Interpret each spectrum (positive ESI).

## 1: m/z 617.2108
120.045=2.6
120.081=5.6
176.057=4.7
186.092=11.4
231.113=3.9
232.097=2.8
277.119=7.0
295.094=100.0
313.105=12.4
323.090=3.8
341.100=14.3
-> Unknown. Elutes at 10.2 min.

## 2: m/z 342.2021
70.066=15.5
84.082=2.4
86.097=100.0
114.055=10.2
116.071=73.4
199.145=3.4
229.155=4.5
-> Likely formula C16H27N3O5 ([M+H]+, ion C16H28N3O5+). Elutes at 10.2 min.
Assigned peaks: m/z 70.066 C4H8N+; m/z 86.097 C5H12N+; m/z 114.055 C5H8NO2+; m/z 116.071 C5H10NO2+; m/z 229.155 C11H21N2O3+

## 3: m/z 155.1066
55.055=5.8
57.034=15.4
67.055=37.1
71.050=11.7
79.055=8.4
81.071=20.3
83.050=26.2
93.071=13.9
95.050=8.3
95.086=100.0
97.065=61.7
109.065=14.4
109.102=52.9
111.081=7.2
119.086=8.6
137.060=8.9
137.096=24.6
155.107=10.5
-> The ion is C9H15O2+. Elutes at 10.3 min.
Assigned peaks: m/z 55.055 C4H7+; m/z 57.034 C3H5O+ (loss of C6H10O); m/z 67.055 C5H7+ (loss of C4H8O2); m/z 71.050 C4H7O+ (loss of C5H8O); m/z 79.055 C6H7+ (loss of C3H8O2); m/z 81.071 C6H9+ (loss of C3H6O2); m/z 83.050 C5H7O+ (loss of C4H8O); m/z 93.071 C7H9+ (loss of C2H6O2); m/z 95.050 C6H7O+ (loss of C3H8O); m/z 95.086 C7H11+ (loss of C2H4O2); m/z 97.065 C6H9O+ (loss of C3H6O); m/z 109.065 C7H9O+ (loss of C2H6O); m/z 109.102 C8H13+ (loss of CH2O2); m/z 111.081 C7H11O+ (loss of C2H4O); m/z 119.086 C9H11+ (loss of 2 H2O); m/z 137.096 C9H13O+ (loss of H2O); m/z 155.107 precursor

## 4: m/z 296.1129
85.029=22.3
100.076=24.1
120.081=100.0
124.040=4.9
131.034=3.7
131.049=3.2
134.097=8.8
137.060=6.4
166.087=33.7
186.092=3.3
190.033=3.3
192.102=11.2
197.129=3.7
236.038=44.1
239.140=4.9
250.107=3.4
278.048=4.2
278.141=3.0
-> Likely formula C14H17NO6 ([M+H]+, ion C14H18NO6+). Elutes at 10.2 min.
Assigned peaks: m/z 85.029 C4H5O2+; m/z 100.076 C5H10NO+; m/z 120.081 C8H10N+; m/z 124.040 C6H6NO2+; m/z 134.097 C9H12N+; m/z 137.060 C8H9O2+; m/z 166.087 C9H12NO2+; m/z 192.102 C11H14NO2+
Structure candidates for C14H17NO6 [M+H]+, most likely first: 12% 2-[[(1R)-1-carboxy-2-phenylethyl]amino]pentanedioic acid, O=C(O)CCC(NC(Cc1ccccc1)C(=O)O)C(=O)O; 7% O=C(CCC(O)C(=O)O)NC(Cc1ccccc1)C(=O)O (in silico); 81% other

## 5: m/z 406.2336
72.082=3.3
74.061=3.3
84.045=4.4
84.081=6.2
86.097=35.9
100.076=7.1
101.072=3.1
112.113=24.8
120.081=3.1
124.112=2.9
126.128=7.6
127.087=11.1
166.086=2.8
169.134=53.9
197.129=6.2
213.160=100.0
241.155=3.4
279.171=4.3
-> Likely formula C21H31N3O5 ([M+H]+, ion C21H32N3O5+). Elutes at 10.2 min.
Assigned peaks: m/z 84.045 C4H6NO+; m/z 84.081 C5H10N+; m/z 86.097 C5H12N+; m/z 100.076 C5H10NO+; m/z 112.113 C7H14N+; m/z 126.128 C8H16N+; m/z 127.087 C6H11N2O+; m/z 169.134 C9H17N2O+; m/z 197.129 C10H17N2O2+; m/z 213.160 C11H21N2O2+; m/z 279.171 C15H23N2O3+

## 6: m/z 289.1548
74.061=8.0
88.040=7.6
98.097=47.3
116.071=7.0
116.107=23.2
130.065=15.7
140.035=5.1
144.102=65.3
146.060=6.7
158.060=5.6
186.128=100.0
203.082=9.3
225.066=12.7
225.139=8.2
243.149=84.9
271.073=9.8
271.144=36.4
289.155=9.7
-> Likely formula C16H20N2O3 ([M+H]+, ion C16H21N2O3+). Elutes at 10.2 min.
Assigned peaks: m/z 74.061 C3H8NO+; m/z 88.040 C3H6NO2+; m/z 98.097 C6H12N+; m/z 116.071 C5H10NO2+; m/z 116.107 C6H14NO+; m/z 130.065 C9H8N+; m/z 140.035 C6H6NO3+; m/z 144.102 C7H14NO2+; m/z 146.060 C9H8NO+; m/z 158.060 C10H8NO+; m/z 186.128 C13H16N+; m/z 203.082 C11H11N2O2+ (loss of C5H10O); m/z 225.139 C15H17N2+ (loss of CH2O2 + H2O); m/z 243.149 C15H19N2O+ (loss of CH2O2); m/z 271.144 C16H19N2O2+ (loss of H2O); m/z 289.155 precursor
Structure candidates for C16H20N2O3 [M+H]+, most likely first: 15% CCC(C)C(NCC(=O)c1c[nH]c2ccccc12)C(=O)O (in silico); 85% other

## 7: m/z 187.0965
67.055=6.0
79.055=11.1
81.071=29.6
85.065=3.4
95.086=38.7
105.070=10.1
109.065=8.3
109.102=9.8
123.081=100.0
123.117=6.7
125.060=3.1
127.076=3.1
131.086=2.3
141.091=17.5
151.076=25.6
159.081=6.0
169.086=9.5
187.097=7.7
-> The ion is C9H15O4+. Elutes at 10.2 min.
Assigned peaks: m/z 67.055 C5H7+; m/z 79.055 C6H7+; m/z 81.071 C6H9+; m/z 95.086 C7H11+ (loss of C2H4O4); m/z 105.070 C8H9+ (loss of CH6O4); m/z 109.065 C7H9O+ (loss of C2H6O3); m/z 109.102 C8H13+ (loss of CH2O4); m/z 123.081 C8H11O+ (loss of CH2O2 + H2O); m/z 141.091 C8H13O2+ (loss of CH2O2); m/z 151.076 C9H11O2+ (loss of 2 H2O); m/z 169.086 C9H13O3+ (loss of H2O); m/z 187.097 precursor

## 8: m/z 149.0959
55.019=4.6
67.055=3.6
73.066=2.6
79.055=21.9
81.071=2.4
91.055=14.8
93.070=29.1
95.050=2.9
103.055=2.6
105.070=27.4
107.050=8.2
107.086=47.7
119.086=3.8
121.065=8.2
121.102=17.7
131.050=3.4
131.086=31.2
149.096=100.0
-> The ion is C10H13O+. Elutes at 10.1 min.
Assigned peaks: m/z 55.019 C3H3O+ (loss of C7H10); m/z 67.055 C5H7+ (loss of C5H6O); m/z 73.066 C4H9O+ (loss of C6H4); m/z 79.055 C6H7+ (loss of C4H6O); m/z 81.071 C6H9+ (loss of C4H4O); m/z 91.055 C7H7+ (loss of C3H6O); m/z 93.070 C7H9+ (loss of C3H4O); m/z 95.050 C6H7O+ (loss of C4H6); m/z 103.055 C8H7+ (loss of C2H6O); m/z 105.070 C8H9+ (loss of C2H4O); m/z 107.050 C7H7O+ (loss of C3H6); m/z 107.086 C8H11+ (loss of C2H2O); m/z 119.086 C9H11+ (loss of CH2O); m/z 121.065 C8H9O+ (loss of C2H4); m/z 121.102 C9H13+ (loss of CO); m/z 131.086 C10H11+ (loss of H2O); m/z 149.096 precursor

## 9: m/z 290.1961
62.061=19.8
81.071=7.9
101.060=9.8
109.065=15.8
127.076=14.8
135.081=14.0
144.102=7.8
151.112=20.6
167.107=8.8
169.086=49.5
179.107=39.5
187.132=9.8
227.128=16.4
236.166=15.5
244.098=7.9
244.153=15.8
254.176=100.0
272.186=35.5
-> C14H28NO5+ fits the precursor and fragments; [M+H]+ of C14H27NO5. Structure not assigned. Elutes at 10.3 min.
Assigned peaks: m/z 62.061 C2H8NO+; m/z 81.071 C6H9+; m/z 101.060 C5H9O2+; m/z 109.065 C7H9O+; m/z 127.076 C7H11O2+; m/z 135.081 C9H11O+; m/z 144.102 C7H14NO2+; m/z 151.112 C10H15O+; m/z 179.107 C11H15O2+; m/z 227.128 C12H19O4+ (loss of C2H9NO); m/z 236.166 C14H22NO2+ (loss of 3 H2O); m/z 254.176 C14H24NO3+ (loss of 2 H2O); m/z 272.186 C14H26NO4+ (loss of H2O)

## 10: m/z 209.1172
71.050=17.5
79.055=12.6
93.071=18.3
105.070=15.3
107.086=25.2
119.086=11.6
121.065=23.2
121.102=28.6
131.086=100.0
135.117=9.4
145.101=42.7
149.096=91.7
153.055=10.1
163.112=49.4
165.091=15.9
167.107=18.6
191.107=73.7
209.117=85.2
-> The ion is C12H17O3+. Elutes at 10.2 min.
Assigned peaks: m/z 71.050 C4H7O+; m/z 79.055 C6H7+; m/z 93.071 C7H9+; m/z 105.070 C8H9+; m/z 107.086 C8H11+; m/z 119.086 C9H11+ (loss of C3H6O3); m/z 121.065 C8H9O+ (loss of C4H8O2); m/z 121.102 C9H13+ (loss of C3H4O3); m/z 131.086 C10H11+ (loss of C2H6O3); m/z 135.117 C10H15+ (loss of C2H2O3); m/z 145.101 C11H13+ (loss of CH2O2 + H2O); m/z 149.096 C10H13O+ (loss of C2H4O2); m/z 153.055 C8H9O3+ (loss of C4H8); m/z 163.112 C11H15O+ (loss of CH2O2); m/z 165.091 C10H13O2+ (loss of C2H4O); m/z 167.107 C10H15O2+ (loss of C2H2O); m/z 191.107 C12H15O2+ (loss of H2O); m/z 209.117 precursor

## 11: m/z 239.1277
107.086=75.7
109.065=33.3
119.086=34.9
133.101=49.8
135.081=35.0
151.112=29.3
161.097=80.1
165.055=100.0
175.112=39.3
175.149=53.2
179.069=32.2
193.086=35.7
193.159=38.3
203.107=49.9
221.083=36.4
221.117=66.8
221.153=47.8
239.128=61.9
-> Likely formula C13H18O4 ([M+H]+, ion C13H19O4+). Elutes at 10.2 min.
Assigned peaks: m/z 107.086 C8H11+; m/z 109.065 C7H9O+; m/z 119.086 C9H11+; m/z 133.101 C10H13+; m/z 135.081 C9H11O+; m/z 151.112 C10H15O+ (loss of C3H4O3); m/z 161.097 C11H13O+ (loss of C2H6O3); m/z 165.055 C9H9O3+ (loss of C4H10O); m/z 175.112 C12H15O+ (loss of CH2O2 + H2O); m/z 193.086 C11H13O3+ (loss of C2H6O); m/z 203.107 C13H15O2+ (loss of 2 H2O); m/z 239.128 precursor

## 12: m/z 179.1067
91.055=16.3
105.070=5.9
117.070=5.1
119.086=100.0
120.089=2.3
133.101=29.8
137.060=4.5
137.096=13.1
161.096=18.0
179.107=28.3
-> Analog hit: 3-hydroxy-4,6-nonadienoic acid | CCC=CC=CC(O)CC(=O)O | [M+H-H2O]+ | delta +26.0157 | +C2H2. (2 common, 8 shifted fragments) That gives C11H15O2+. Reads as C2H2 more (two carbons and a double bond). Treat the relationship as a lead only. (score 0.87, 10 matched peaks) May be an in-source fragment of scan 9. Elutes at 10.3 min.
Assigned peaks: m/z 91.055 C7H7+ (loss of C4H8O2); m/z 105.070 C8H9+ (loss of C3H6O2); m/z 117.070 C9H9+ (loss of C2H6O2); m/z 119.086 C9H11+ (loss of C2H4O2); m/z 133.101 C10H13+ (loss of CH2O2); m/z 137.060 C8H9O2+ (loss of C3H6); m/z 137.096 C9H13O+ (loss of C2H2O); m/z 161.096 C11H13O+ (loss of H2O); m/z 179.107 precursor

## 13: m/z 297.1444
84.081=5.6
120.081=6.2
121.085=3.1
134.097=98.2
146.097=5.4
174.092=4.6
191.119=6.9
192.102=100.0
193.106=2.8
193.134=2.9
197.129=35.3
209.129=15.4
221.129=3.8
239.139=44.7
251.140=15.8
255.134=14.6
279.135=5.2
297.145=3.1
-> Likely formula C14H20N2O5 ([M+H]+, ion C14H21N2O5+). Elutes at 10.3 min.
Assigned peaks: m/z 84.081 C5H10N+; m/z 120.081 C8H10N+; m/z 134.097 C9H12N+; m/z 146.097 C10H12N+; m/z 174.092 C11H12NO+; m/z 191.119 C11H15N2O+; m/z 192.102 C11H14NO2+; m/z 197.129 C10H17N2O2+; m/z 209.129 C11H17N2O2+ (loss of C3H4O3); m/z 239.139 C12H19N2O3+ (loss of C2H2O2); m/z 251.140 C13H19N2O3+ (loss of CH2O2); m/z 255.134 C12H19N2O4+ (loss of C2H2O); m/z 279.135 C14H19N2O4+ (loss of H2O); m/z 297.145 precursor
Structure candidates for C14H20N2O5 [M+H]+, most likely first: 11% CC(=O)NC(CCCCn1cccc1C(=O)CO)C(=O)O (in silico); 3% CC(=O)NC(CCCCn1c(C=O)ccc1CO)C(=O)O (in silico); 86% other

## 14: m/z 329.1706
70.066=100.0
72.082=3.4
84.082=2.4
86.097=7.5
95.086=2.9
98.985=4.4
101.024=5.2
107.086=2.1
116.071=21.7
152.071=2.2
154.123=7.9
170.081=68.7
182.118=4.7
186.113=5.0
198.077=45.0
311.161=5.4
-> Likely formula C15H24N2O6 ([M+H]+, ion C15H25N2O6+). Elutes at 10.3 min.
Assigned peaks: m/z 70.066 C4H8N+; m/z 86.097 C5H12N+; m/z 101.024 C4H5O3+; m/z 116.071 C5H10NO2+; m/z 154.123 C9H16NO+; m/z 170.081 C8H12NO3+; m/z 182.118 C10H16NO2+; m/z 186.113 C9H16NO3+; m/z 198.077 C9H12NO4+; m/z 311.161 C15H23N2O5+ (loss of H2O)

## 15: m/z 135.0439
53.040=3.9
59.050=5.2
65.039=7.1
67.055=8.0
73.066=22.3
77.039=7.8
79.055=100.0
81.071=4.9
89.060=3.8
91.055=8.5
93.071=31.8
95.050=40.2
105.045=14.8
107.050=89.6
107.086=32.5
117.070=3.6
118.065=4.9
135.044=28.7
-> The ion is C8H7O2+. Elutes at 10.1 min.
Assigned peaks: m/z 65.039 C5H5+ (loss of C3H2O2); m/z 77.039 C6H5+ (loss of C2H2O2); m/z 79.055 C6H7+ (loss of C2O2); m/z 91.055 C7H7+ (loss of CO2); m/z 107.050 C7H7O+ (loss of CO); m/z 135.044 precursor

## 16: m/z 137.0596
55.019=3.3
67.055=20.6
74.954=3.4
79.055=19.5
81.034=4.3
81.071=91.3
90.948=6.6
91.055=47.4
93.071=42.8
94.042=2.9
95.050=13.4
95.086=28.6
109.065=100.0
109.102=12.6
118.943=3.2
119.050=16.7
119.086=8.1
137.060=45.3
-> The ion is C8H9O2+. Elutes at 10.1 min.
Assigned peaks: m/z 67.055 C5H7+ (loss of C3H2O2); m/z 79.055 C6H7+ (loss of C2H2O2); m/z 81.034 C5H5O+ (loss of C3H4O); m/z 81.071 C6H9+ (loss of C2O2); m/z 91.055 C7H7+ (loss of CH2O2); m/z 93.071 C7H9+ (loss of CO2); m/z 95.050 C6H7O+ (loss of C2H2O); m/z 109.065 C7H9O+ (loss of CO); m/z 119.050 C8H7O+ (loss of H2O); m/z 137.060 precursor

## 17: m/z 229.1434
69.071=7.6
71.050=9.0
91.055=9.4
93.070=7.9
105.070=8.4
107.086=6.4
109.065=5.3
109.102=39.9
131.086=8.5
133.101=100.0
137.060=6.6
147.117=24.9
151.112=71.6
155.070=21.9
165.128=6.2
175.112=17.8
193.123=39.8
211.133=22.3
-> Level 3: related to the [M+H]+ ion of 12-hydroxyjasmonic acid, O=C(O)CC1CCC(=O)C1CC=CCCO, with +H2 (+2.0157 Da). (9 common, 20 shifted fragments) Ion C12H21O4+, neutral C12H20O4. The scaffold is a hypothesis. Elutes at 10.3 min.
Assigned peaks: m/z 91.055 C7H7+; m/z 93.070 C7H9+; m/z 105.070 C8H9+; m/z 107.086 C8H11+; m/z 109.065 C7H9O+; m/z 109.102 C8H13+; m/z 131.086 C10H11+ (loss of C2H10O4); m/z 133.101 C10H13+ (loss of C2H8O4); m/z 147.117 C11H15+ (loss of CH6O4); m/z 151.112 C10H15O+ (loss of C2H6O3); m/z 155.070 C8H11O3+ (loss of C4H10O); m/z 165.128 C11H17O+ (loss of CH2O2 + H2O); m/z 175.112 C12H15O+ (loss of 3 H2O); m/z 193.123 C12H17O2+ (loss of 2 H2O); m/z 211.133 C12H19O3+ (loss of H2O)

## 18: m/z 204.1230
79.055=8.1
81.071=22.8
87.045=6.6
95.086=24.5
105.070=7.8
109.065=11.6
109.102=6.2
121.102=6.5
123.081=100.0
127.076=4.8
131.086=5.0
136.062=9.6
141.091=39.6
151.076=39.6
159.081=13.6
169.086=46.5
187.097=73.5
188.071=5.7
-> The ion is C9H18NO4+. Elutes at 10.2 min.
Assigned peaks: m/z 79.055 C6H7+; m/z 81.071 C6H9+; m/z 87.045 C4H7O2+; m/z 95.086 C7H11+; m/z 105.070 C8H9+ (loss of CH9NO4); m/z 109.065 C7H9O+ (loss of C2H9NO3); m/z 109.102 C8H13+ (loss of CH5NO4); m/z 123.081 C8H11O+ (loss of CH7NO3); m/z 127.076 C7H11O2+ (loss of C2H7NO2); m/z 141.091 C8H13O2+ (loss of CH5NO2); m/z 151.076 C9H11O2+ (loss of 2 H2O + NH3); m/z 169.086 C9H13O3+ (loss of H2O + NH3); m/z 187.097 C9H15O4+ (loss of NH3)

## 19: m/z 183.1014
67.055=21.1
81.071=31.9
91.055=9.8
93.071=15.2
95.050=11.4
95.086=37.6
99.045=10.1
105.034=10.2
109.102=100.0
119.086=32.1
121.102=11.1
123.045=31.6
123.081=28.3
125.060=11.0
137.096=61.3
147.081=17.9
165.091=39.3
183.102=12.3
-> The ion is C10H15O3+. Elutes at 10.2 min.
Assigned peaks: m/z 67.055 C5H7+; m/z 81.071 C6H9+; m/z 91.055 C7H7+ (loss of C3H8O3); m/z 93.071 C7H9+ (loss of C3H6O3); m/z 95.050 C6H7O+ (loss of C4H8O2); m/z 95.086 C7H11+ (loss of C3H4O3); m/z 99.045 C5H7O2+ (loss of C5H8O); m/z 105.034 C7H5O+ (loss of C3H10O2); m/z 109.102 C8H13+ (loss of C2H2O3); m/z 119.086 C9H11+ (loss of CH2O2 + H2O); m/z 121.102 C9H13+ (loss of CH2O3); m/z 123.045 C7H7O2+ (loss of C3H8O); m/z 123.081 C8H11O+ (loss of C2H4O2); m/z 125.060 C7H9O2+ (loss of C3H6O); m/z 137.096 C9H13O+ (loss of CH2O2); m/z 147.081 C10H11O+ (loss of 2 H2O); m/z 165.091 C10H13O2+ (loss of H2O); m/z 183.102 precursor

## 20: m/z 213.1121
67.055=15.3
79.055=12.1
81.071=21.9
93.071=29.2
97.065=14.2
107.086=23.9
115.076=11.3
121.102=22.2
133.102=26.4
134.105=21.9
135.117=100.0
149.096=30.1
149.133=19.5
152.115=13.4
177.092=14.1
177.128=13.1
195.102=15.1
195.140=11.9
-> The ion is C11H17O4+. Elutes at 10.3 min.
Assigned peaks: m/z 67.055 C5H7+; m/z 79.055 C6H7+; m/z 81.071 C6H9+; m/z 93.071 C7H9+; m/z 97.065 C6H9O+; m/z 107.086 C8H11+; m/z 115.076 C6H11O2+ (loss of C5H6O2); m/z 121.102 C9H13+ (loss of C2H4O4); m/z 133.102 C10H13+ (loss of CH4O4); m/z 135.117 C10H15+ (loss of CH2O4); m/z 149.096 C10H13O+ (loss of CH2O2 + H2O); m/z 177.092 C11H13O2+ (loss of 2 H2O); m/z 195.102 C11H15O3+ (loss of H2O)

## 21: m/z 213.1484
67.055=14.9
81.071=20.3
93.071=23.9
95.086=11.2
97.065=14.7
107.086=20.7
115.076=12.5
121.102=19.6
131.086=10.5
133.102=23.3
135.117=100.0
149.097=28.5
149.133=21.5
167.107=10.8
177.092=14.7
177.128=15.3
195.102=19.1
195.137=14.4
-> The ion is C12H21O3+. Elutes at 10.3 min.
Assigned peaks: m/z 67.055 C5H7+; m/z 81.071 C6H9+; m/z 93.071 C7H9+; m/z 95.086 C7H11+; m/z 97.065 C6H9O+; m/z 107.086 C8H11+; m/z 115.076 C6H11O2+ (loss of C6H10O); m/z 121.102 C9H13+ (loss of C3H8O3); m/z 131.086 C10H11+ (loss of C2H10O3); m/z 133.102 C10H13+ (loss of C2H8O3); m/z 135.117 C10H15+ (loss of C2H6O3); m/z 149.097 C10H13O+ (loss of C2H8O2); m/z 149.133 C11H17+ (loss of CH2O2 + H2O); m/z 167.107 C10H15O2+ (loss of C2H6O); m/z 177.128 C12H17O+ (loss of 2 H2O)

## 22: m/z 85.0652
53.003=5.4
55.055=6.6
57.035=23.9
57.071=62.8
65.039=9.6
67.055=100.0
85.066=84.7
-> The ion is C5H9O+. Elutes at 10.2 min.
Assigned peaks: m/z 55.055 C4H7+ (loss of CH2O); m/z 57.035 C3H5O+ (loss of C2H4); m/z 57.071 C4H9+ (loss of CO); m/z 67.055 C5H7+ (loss of H2O); m/z 85.066 precursor

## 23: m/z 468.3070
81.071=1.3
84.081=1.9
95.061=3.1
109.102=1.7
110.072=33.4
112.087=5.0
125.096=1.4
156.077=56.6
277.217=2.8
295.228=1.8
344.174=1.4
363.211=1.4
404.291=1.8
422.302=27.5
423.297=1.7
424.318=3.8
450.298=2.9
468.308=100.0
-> Level 3: related to *NC(Cc1cnc[nH]1)C(=O)O with * = one 13:1 alkyl chain, with +C5H8O4 (+132.0423 Da). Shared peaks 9, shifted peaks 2. That gives C24H41N3O6 ([M+H]+). Treat the relationship as a lead only. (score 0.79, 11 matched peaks). Elutes at 10.2 min.
Assigned peaks: m/z 84.081 C5H10N+; m/z 95.061 C5H7N2+; m/z 110.072 C5H8N3+; m/z 112.087 C5H10N3+; m/z 156.077 C6H10N3O2+; m/z 422.302 C23H40N3O4+ (loss of CH2O2); m/z 424.318 C23H42N3O4+ (loss of CO2); m/z 468.308 precursor

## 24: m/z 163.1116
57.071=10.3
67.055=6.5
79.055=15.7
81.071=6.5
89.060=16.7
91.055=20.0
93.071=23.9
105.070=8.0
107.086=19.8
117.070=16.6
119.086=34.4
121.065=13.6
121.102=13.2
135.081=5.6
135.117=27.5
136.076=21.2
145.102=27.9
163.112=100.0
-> The ion is C11H15O+. May be an in-source fragment. Elutes at 10.2 min.
Assigned peaks: m/z 57.071 C4H9+; m/z 67.055 C5H7+ (loss of C6H8O); m/z 79.055 C6H7+ (loss of C5H8O); m/z 81.071 C6H9+ (loss of C5H6O); m/z 91.055 C7H7+ (loss of C4H8O); m/z 93.071 C7H9+ (loss of C4H6O); m/z 105.070 C8H9+ (loss of C3H6O); m/z 107.086 C8H11+ (loss of C3H4O); m/z 117.070 C9H9+ (loss of C2H6O); m/z 119.086 C9H11+ (loss of C2H4O); m/z 121.065 C8H9O+ (loss of C3H6); m/z 121.102 C9H13+ (loss of C2H2O); m/z 135.081 C9H11O+ (loss of C2H4); m/z 135.117 C10H15+ (loss of CO); m/z 145.102 C11H13+ (loss of H2O); m/z 163.112 precursor

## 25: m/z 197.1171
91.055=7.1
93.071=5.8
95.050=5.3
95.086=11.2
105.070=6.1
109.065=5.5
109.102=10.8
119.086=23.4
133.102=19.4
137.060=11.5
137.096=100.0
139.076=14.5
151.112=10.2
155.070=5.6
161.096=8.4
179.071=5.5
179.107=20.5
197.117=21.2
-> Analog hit: 3-hydroxy-4-decenoic acid | CCCCCC=CC(O)CC(=O)O | [M+H-H2O]+ | delta +27.9949 | +CO. 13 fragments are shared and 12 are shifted. Ion formula C11H17O3+. Treat the relationship as a lead only. Elutes at 10.2 min.
Assigned peaks: m/z 91.055 C7H7+; m/z 93.071 C7H9+; m/z 95.050 C6H7O+; m/z 95.086 C7H11+; m/z 105.070 C8H9+ (loss of C3H8O3); m/z 109.065 C7H9O+ (loss of C4H8O2); m/z 109.102 C8H13+ (loss of C3H4O3); m/z 133.102 C10H13+ (loss of CH2O2 + H2O); m/z 137.060 C8H9O2+ (loss of C3H8O); m/z 137.096 C9H13O+ (loss of C2H4O2); m/z 139.076 C8H11O2+ (loss of C3H6O); m/z 151.112 C10H15O+ (loss of CH2O2); m/z 155.070 C8H11O3+ (loss of C3H6); m/z 161.096 C11H13O+ (loss of 2 H2O); m/z 179.107 C11H15O2+ (loss of H2O); m/z 197.117 precursor

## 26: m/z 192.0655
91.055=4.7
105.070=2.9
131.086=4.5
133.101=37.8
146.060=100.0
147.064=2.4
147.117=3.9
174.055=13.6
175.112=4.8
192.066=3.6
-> Likely formula C10H9NO3 ([M+H]+, ion C10H10NO3+). Elutes at 10.3 min.
Assigned peaks: m/z 91.055 C7H7+; m/z 146.060 C9H8NO+ (loss of CH2O2); m/z 174.055 C10H8NO2+ (loss of H2O); m/z 192.066 precursor
Structure candidates for C10H9NO3 [M+H]+, most likely first: 43% 5-hydroxyindole-3-acetic acid, O=C(O)Cc1c[nH]c2ccc(O)cc12; 12% (2-oxo-2,3-dihydro-1H-indol-3-yl)acetic acid, O=C(O)CC1C(O)=Nc2ccccc21; 45% other

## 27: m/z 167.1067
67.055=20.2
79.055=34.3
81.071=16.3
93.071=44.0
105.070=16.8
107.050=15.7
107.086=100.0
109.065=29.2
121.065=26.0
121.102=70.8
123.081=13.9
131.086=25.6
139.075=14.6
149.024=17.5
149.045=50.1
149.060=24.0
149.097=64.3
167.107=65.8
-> The ion is C10H15O2+. May be an in-source fragment. Elutes at 10.3 min.
Assigned peaks: m/z 67.055 C5H7+; m/z 79.055 C6H7+ (loss of C4H8O2); m/z 81.071 C6H9+ (loss of C4H6O2); m/z 93.071 C7H9+ (loss of C3H6O2); m/z 105.070 C8H9+ (loss of C2H6O2); m/z 107.050 C7H7O+ (loss of C3H8O); m/z 107.086 C8H11+ (loss of C2H4O2); m/z 109.065 C7H9O+ (loss of C3H6O); m/z 121.065 C8H9O+ (loss of C2H6O); m/z 121.102 C9H13+ (loss of CH2O2); m/z 123.081 C8H11O+ (loss of C2H4O); m/z 131.086 C10H11+ (loss of 2 H2O); m/z 139.075 C8H11O2+ (loss of C2H4); m/z 149.097 C10H13O+ (loss of H2O); m/z 167.107 precursor

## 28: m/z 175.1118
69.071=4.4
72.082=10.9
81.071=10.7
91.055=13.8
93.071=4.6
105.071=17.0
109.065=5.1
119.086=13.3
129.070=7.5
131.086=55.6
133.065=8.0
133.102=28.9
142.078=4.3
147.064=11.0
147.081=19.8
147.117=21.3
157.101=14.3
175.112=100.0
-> The ion is C12H15O+. Elutes at 10.3 min.
Assigned peaks: m/z 69.071 C5H9+; m/z 81.071 C6H9+ (loss of C6H6O); m/z 91.055 C7H7+ (loss of C5H8O); m/z 93.071 C7H9+ (loss of C5H6O); m/z 105.071 C8H9+ (loss of C4H6O); m/z 109.065 C7H9O+ (loss of C5H6); m/z 119.086 C9H11+ (loss of C3H4O); m/z 129.070 C10H9+ (loss of C2H6O); m/z 131.086 C10H11+ (loss of C2H4O); m/z 133.065 C9H9O+ (loss of C3H6); m/z 133.102 C10H13+ (loss of C2H2O); m/z 147.081 C10H11O+ (loss of C2H4); m/z 147.117 C11H15+ (loss of CO); m/z 157.101 C12H13+ (loss of H2O); m/z 175.112 precursor

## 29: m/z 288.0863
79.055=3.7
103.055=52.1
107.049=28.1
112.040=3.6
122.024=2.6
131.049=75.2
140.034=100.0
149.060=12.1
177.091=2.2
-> Likely formula C15H13NO5 ([M+H]+, ion C15H14NO5+). Elutes at 10.2 min.
Assigned peaks: m/z 103.055 C8H7+; m/z 107.049 C7H7O+; m/z 131.049 C9H7O+; m/z 140.034 C6H6NO3+; m/z 149.060 C9H9O2+
Structure candidates for C15H13NO5 [M+H]+, most likely first: 17% O=C(OC(Cc1ccccc1)C(=O)O)c1cccnc1O (in silico); 10% O=C(O)c1ccc(=O)n(C(Cc2ccccc2)C(=O)O)c1; 73% other

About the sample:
Sample origin: Mus musculus
Mass spectrometer: Q-Exactive
Study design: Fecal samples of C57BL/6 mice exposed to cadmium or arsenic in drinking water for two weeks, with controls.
Sample: method: nanoLC Q-Exactive positive DDA; time: 2 weeks exposure; strain: C57BL/6; material: feces; medium: drinking water
Data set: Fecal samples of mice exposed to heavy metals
